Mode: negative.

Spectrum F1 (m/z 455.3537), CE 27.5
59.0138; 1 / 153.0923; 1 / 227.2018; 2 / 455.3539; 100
Composition C30H47O3-; not identified further. Confidence 0.92.
Peak formulas, by exact mass: 59.0138 C2H3O2- | 153.0923 C9H13O2- | 227.2018 C14H27O2- | 455.3539 precursor

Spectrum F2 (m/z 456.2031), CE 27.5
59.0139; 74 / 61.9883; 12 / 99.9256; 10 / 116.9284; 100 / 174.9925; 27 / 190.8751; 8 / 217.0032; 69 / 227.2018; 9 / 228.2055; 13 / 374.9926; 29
Not annotated.

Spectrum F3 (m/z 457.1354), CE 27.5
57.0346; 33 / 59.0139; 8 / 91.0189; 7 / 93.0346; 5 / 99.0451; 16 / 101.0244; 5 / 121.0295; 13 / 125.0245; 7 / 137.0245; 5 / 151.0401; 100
Likely formula C20H26O12 ([M-H]-, ion C20H25O12-). Confidence 0.99.
Peak formulas, by exact mass: 57.0346 C3H5O- | 59.0139 C2H3O2- | 93.0346 C6H5O- | 99.0451 C5H7O2- | 101.0244 C4H5O3- | 121.0295 C7H5O2- | 125.0245 C6H5O3- | 137.0245 C7H5O3- | 151.0401 C8H7O3-

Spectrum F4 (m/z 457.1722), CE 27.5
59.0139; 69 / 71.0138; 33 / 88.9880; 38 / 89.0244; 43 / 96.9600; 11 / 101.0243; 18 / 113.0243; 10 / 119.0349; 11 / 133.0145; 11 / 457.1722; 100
Likely formula C21H30O11 ([M-H]-, ion C21H29O11-). Confidence 0.96.
Peak formulas, by exact mass: 59.0139 C2H3O2- | 71.0138 C3H3O2- | 88.9880 C2HO4- | 89.0244 C3H5O3- | 101.0243 C4H5O3- | 113.0243 C5H5O3- | 119.0349 C4H7O4- | 133.0145 C4H5O5- | 457.1722 precursor

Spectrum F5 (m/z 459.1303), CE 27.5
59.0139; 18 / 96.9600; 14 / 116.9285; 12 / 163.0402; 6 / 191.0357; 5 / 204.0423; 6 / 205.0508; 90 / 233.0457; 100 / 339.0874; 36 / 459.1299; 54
Likely formula C23H24O10 ([M-H]-, ion C23H23O10-). Confidence 0.96.
Peak formulas, by exact mass: 59.0139 C2H3O2- | 163.0402 C9H7O3- | 205.0508 C11H9O4- | 233.0457 C12H9O5- | 339.0874 C19H15O6- | 459.1299 precursor

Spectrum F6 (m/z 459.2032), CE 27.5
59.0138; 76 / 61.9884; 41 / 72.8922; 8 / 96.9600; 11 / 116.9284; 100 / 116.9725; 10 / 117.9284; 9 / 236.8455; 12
Not annotated.

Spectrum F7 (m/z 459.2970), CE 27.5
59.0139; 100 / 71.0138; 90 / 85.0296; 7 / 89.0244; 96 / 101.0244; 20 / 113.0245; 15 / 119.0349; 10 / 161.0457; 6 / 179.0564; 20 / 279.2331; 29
Composition C24H43O8-; not identified further. Confidence 0.98.
Peak formulas, by exact mass: 59.0139 C2H3O2- | 71.0138 C3H3O2- | 85.0296 C4H5O2- | 89.0244 C3H5O3- | 101.0244 C4H5O3- | 113.0245 C5H5O3- | 119.0349 C4H7O4- | 161.0457 C6H9O5- | 179.0564 C6H11O6- | 279.2331 C18H31O2-

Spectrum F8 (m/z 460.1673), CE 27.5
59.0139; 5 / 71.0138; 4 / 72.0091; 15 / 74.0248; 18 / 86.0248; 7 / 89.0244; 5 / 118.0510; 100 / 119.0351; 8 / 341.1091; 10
Ion formula probably C16H30NO14-. Confidence 0.57.
Peak formulas, by exact mass: 59.0139 C2H3O2- | 72.0091 C2H2NO2- | 74.0248 C2H4NO2- | 86.0248 C3H4NO2- | 89.0244 C3H5O3- | 118.0510 C4H8NO3- | 119.0351 C4H7O4- | 341.1091 C12H21O11-

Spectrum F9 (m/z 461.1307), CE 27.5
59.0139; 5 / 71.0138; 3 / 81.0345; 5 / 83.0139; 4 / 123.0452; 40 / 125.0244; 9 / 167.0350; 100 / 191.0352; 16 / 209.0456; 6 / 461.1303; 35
Likely formula C19H26O13 ([M-H]-, ion C19H25O13-). Likely class: Organooxygen compounds. Confidence 0.99.
Peak formulas, by exact mass: 59.0139 C2H3O2- | 81.0345 C5H5O- | 83.0139 C4H3O2- | 123.0452 C7H7O2- | 125.0244 C6H5O3- | 167.0350 C8H7O4- | 191.0352 C10H7O4- | 209.0456 C10H9O5- | 461.1303 precursor

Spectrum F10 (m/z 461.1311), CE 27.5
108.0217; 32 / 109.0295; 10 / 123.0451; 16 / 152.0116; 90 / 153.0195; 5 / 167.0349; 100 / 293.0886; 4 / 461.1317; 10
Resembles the [M-H]- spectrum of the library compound (COc1cc(C=CC(=O)O)ccc1OC1OC(CO)C(O)C(O)C1OC1OCC(O)(CO)C1O, m/z 487.1457); the precursor differs by -C2H2. So [M-H]- of C19H26O13. Most simply C2H2 fewer, position undetermined.
Peak formulas, by exact mass: 108.0217 C6H4O2-• | 109.0295 C6H5O2- | 123.0451 C7H7O2- | 152.0116 C7H4O4-• | 153.0195 C7H5O4- | 167.0349 C8H7O4- | 461.1317 precursor

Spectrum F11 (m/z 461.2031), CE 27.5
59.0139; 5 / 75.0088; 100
Composition C21H33O11-; not identified further. Confidence 0.98.
Peak formulas, by exact mass: 59.0139 C2H3O2- | 75.0088 C2H3O3-

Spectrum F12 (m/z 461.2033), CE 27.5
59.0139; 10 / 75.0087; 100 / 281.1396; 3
Composition C21H33O11-; not identified further. Confidence 0.98.
Peak formulas, by exact mass: 59.0139 C2H3O2- | 75.0087 C2H3O3-

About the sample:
Source given for the study: Manihot esculenta
MS platform: Q Exactive
Study: Reference metabolome of Manihot esculenta, several tissues, redundant spectra removed
